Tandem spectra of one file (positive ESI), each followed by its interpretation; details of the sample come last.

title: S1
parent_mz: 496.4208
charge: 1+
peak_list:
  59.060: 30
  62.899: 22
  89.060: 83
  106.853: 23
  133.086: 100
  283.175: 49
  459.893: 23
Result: C26H58NO7+; most likely C26H54O7 as [M+NH4]+. No structure assigned. (p = 0.93). Eluted at 17.4 min. CE 30.
Fragment ions: m/z 283.175 C12H27O7+
Ranked candidates for C26H54O7 [M+NH4]+: 3,6,9,12,15,18-Hexaoxadotriacontan-1-ol, CCCCCCCCCCCCCCOCCOCCOCCOCCOCCOCCO (20%); other (80%)

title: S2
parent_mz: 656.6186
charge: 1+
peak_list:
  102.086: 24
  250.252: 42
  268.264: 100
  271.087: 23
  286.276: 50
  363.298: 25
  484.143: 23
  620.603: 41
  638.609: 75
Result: Lipid Cer 40:0;O4 (C40H81NO5, [M+H]+); chains and positions are not fixed. (p = 0.93). Eluted at 17.4 min. CE 30.
Fragment ions: m/z 638.609 C40H80NO4+; m/z 268.264 C17H34NO+; m/z 250.252 C17H32N+

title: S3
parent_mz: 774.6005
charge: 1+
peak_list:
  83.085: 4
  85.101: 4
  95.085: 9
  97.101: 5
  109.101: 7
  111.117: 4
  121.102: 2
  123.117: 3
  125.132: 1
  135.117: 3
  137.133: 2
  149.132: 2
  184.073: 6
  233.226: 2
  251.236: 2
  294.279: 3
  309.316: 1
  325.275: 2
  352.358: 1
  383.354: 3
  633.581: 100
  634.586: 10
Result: Composition C43H85NO8P+; not identified further. Likely class: Glycerophospholipids. (p = 1.00). Eluted at 17.4 min. CE 30.
Fragment ions: m/z 633.581 C41H77O4+; m/z 184.073 C5H15NO4P+; m/z 109.101 C8H13+; m/z 97.101 C7H13+; m/z 95.085 C7H11+

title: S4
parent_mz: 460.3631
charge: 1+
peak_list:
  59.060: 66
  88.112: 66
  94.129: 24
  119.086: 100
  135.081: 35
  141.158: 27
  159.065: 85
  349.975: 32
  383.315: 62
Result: Composition C25H50NO6+; not identified further. Likely class: Glycerolipids. (p = 0.97). Eluted at 17.4 min. CE 30.
Fragment ions: m/z 383.315 C23H43O4+; m/z 159.065 C7H11O4+; m/z 119.086 C9H11+

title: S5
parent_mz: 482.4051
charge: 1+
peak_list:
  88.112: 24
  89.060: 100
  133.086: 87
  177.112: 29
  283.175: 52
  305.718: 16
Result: Composition C25H56NO7+; not identified further. Likely class: Organooxygen compounds. (p = 0.98). Eluted at 17.4 min. CE 30.
Fragment ions: m/z 283.175 C12H27O7+

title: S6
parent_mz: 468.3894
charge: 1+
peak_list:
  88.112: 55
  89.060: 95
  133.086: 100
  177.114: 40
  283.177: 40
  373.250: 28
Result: Composition C24H54NO7+; not identified further. Likely class: Organooxygen compounds. (p = 0.93). Eluted at 17.5 min. CE 30.

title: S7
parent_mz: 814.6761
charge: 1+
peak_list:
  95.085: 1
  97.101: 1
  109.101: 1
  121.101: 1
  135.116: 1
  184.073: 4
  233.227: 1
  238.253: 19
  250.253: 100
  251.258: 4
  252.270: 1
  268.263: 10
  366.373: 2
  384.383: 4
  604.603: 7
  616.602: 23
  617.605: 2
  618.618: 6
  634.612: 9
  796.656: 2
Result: Lipid HexCer 41:1;O3 (C47H91NO9, [M+H]+); chains and positions are not fixed. (p = 0.97). Eluted at 17.4 min. CE 30.
Fragment ions: m/z 634.612 C41H80NO3+; m/z 618.618 C41H80NO2+; m/z 616.602 C41H78NO2+; m/z 604.603 C40H78NO2+; m/z 268.263 C17H34NO+; m/z 250.253 C17H32N+; m/z 238.253 C16H32N+

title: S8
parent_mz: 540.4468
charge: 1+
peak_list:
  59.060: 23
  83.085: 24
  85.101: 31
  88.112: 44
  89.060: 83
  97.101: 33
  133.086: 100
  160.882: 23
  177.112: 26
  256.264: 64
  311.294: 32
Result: Composition C28H62NO8+; not identified further. Likely class: Organooxygen compounds. (p = 0.97). Eluted at 17.4 min. CE 30.
Fragment ions: m/z 256.264 C16H34NO+; m/z 97.101 C7H13+; m/z 85.101 C6H13+; m/z 83.085 C6H11+

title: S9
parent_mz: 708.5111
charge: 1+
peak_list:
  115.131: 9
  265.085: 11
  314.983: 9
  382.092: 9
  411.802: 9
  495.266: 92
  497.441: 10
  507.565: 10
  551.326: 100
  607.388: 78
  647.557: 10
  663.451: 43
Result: No annotation. Eluted at 17.4 min. CE 30.

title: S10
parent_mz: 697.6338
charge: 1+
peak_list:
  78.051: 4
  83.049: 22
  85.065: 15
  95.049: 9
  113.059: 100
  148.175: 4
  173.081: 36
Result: Formula C43H84O6 ([M+H]+), rings plus double bonds: 2. No structure assigned. Eluted at 17.4 min. CE 30.
Fragment ions: m/z 173.081 C8H13O4+; m/z 113.059 C6H9O2+; m/z 95.049 C6H7O+; m/z 85.065 C5H9O+; m/z 83.049 C5H7O+

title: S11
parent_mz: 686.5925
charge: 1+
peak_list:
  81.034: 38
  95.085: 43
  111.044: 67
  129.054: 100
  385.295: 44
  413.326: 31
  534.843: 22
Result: Composition C40H80NO7+; not identified further. (p = 0.99). Eluted at 17.4 min. CE 30.
Fragment ions: m/z 413.326 C24H45O5+; m/z 385.295 C22H41O5+; m/z 129.054 C6H9O3+; m/z 111.044 C6H7O2+; m/z 95.085 C7H11+; m/z 81.034 C5H5O+

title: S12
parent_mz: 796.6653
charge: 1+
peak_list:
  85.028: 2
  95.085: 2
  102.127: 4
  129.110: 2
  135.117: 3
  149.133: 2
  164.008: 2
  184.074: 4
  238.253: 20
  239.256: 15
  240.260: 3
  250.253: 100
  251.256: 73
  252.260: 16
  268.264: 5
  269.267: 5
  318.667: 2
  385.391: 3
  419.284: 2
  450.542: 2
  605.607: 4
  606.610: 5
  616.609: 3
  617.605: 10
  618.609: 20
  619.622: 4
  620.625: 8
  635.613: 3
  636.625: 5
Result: C47H90NO8+; most likely C47H89NO8 as [M+H]+. No structure assigned. (p = 0.99). Eluted at 17.4 min. CE 30.
Fragment ions: m/z 618.609 C45H78+•; m/z 268.264 C17H34NO+; m/z 250.253 C17H32N+; m/z 238.253 C16H32N+

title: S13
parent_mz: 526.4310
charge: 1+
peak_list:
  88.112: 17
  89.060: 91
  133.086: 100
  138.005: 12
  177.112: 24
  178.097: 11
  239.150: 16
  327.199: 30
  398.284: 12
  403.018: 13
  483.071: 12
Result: C27H60NO8+; most likely C27H56O8 as [M+NH4]+. No structure assigned. Likely class: Organooxygen compounds. (p = 0.95). Eluted at 17.4 min. CE 30.
Ranked candidates for C27H56O8 [M+NH4]+: CCCCCCCCCCCCCOCCOCCOCCOCCOCCOCCOCCO (19%); CCCCCCCCCCCC(C)OCCOCCOCCOCCOCCOCCOCCO (in silico) (10%); other (71%)

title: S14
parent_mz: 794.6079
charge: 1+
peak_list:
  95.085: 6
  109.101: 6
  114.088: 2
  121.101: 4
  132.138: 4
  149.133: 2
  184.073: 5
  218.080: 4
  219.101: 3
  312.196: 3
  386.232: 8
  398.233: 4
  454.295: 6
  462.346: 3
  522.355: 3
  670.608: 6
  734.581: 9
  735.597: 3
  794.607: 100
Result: Lipid: PC O-38:5 (C46H84NO7P, [M+H]+). Eluted at 17.4 min. CE 30.
Fragment ions: m/z 794.607 C46H85NO7P+ (precursor); m/z 734.581 C44H81NO5P+; m/z 522.355 C26H53NO7P+; m/z 398.233 C24H32NO4+; m/z 386.232 C23H32NO4+; m/z 219.101 C13H15O3+; m/z 218.080 C12H12NO3+; m/z 184.073 C5H15NO4P+; m/z 149.133 C11H17+; m/z 132.138 C7H18NO+; m/z 121.101 C9H13+; m/z 109.101 C8H13+; m/z 95.085 C7H11+

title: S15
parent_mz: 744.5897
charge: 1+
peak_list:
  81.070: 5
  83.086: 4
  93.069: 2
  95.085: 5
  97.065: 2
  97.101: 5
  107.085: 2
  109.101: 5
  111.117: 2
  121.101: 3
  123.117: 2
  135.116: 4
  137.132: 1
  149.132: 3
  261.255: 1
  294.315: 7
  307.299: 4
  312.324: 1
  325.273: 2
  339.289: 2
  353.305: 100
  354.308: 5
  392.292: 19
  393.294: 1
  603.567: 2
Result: Composition C42H83NO7P+; not identified further. Likely class: Glycerophospholipids. (p = 1.00). Eluted at 17.4 min. CE 30.
Fragment ions: m/z 392.292 C20H43NO4P+; m/z 353.305 C22H41O3+; m/z 294.315 C20H40N+; m/z 109.101 C8H13+; m/z 97.101 C7H13+; m/z 95.085 C7H11+; m/z 83.086 C6H11+; m/z 81.070 C6H9+

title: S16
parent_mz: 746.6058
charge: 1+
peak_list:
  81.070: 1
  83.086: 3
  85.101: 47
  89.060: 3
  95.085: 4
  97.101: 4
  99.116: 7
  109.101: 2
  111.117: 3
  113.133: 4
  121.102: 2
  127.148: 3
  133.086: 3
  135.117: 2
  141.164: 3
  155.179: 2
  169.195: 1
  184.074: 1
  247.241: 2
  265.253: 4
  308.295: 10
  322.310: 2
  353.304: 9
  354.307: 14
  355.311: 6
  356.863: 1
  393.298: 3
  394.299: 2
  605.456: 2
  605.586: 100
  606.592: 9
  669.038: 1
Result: Composition C42H85NO7P+; not identified further. Likely class: Glycerophospholipids. (p = 1.00). Eluted at 17.4 min. CE 30.
Fragment ions: m/z 605.586 C40H77O3+; m/z 353.304 C22H41O3+; m/z 308.295 C20H38NO+; m/z 99.116 C7H15+; m/z 95.085 C7H11+; m/z 85.101 C6H13+

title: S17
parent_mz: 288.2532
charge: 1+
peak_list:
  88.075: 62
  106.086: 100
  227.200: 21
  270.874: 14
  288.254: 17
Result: Lauryl diethanolamide, CCCCCCCCCCCC(=O)N(CCO)CCO or a close isomer (C16H33NO3, [M+H]+). Likely class: Fatty Acyls. (p = 0.99). Eluted at 17.4 min. CE 30.
Fragment ions: m/z 288.254 C16H34NO3+ (precursor); m/z 227.200 C14H27O2+; m/z 106.086 C4H12NO2+; m/z 88.075 C4H10NO+
Ranked candidates for C16H33NO3 [M+H]+: Lauryl diethanolamide, CCCCCCCCCCCC(=O)N(CCO)CCO (16%); other (84%)

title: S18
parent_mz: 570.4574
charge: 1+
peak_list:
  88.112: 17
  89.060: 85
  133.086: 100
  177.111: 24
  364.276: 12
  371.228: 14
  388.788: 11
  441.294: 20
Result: C29H64NO9+; most likely C29H60O9 as [M+NH4]+. No structure assigned. Likely class: Organooxygen compounds. (p = 0.93). Eluted at 17.4 min. CE 30.
Fragment ions: m/z 371.228 C16H35O9+; m/z 177.111 C8H17O4+; m/z 133.086 C6H13O3+; m/z 89.060 C4H9O2+
Ranked candidates for C29H60O9 [M+NH4]+: CCCCCCCCCCCC(C)OCCOCCOCCOCCOCCOCCOCCOCCO (26%); CCCCCCCCCCCCCOCCOCCOCCOCCOCCOCCOCCOCCO (14%); CCCCCCCCCCC(CC)OCCOCCOCCOCCOCCOCCOCCOCCO (in silico) (4%); CCCCCCC(CCCCCC)OCCOCCOCCOCCOCCOCCOCCOCCO (in silico) (3%); other (53%)

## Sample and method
Organism or sample type: Caenorhabditis elegans
Acquired on: Thermo Orbitrap ID-X Tribrid
Sample metadata: method: positive mode lipidomics, C18; material: whole worms (day 1 adults); medium: NGM plates with OP50, 51 mM NaCl; time: day 1 adult; genotype: osm-8(dr170) mutant; chromatography: Reversed phase; Thermo Accucore Vanquish C18+ UHPLC (100 x 2.1mm, 1.5um)
Dataset: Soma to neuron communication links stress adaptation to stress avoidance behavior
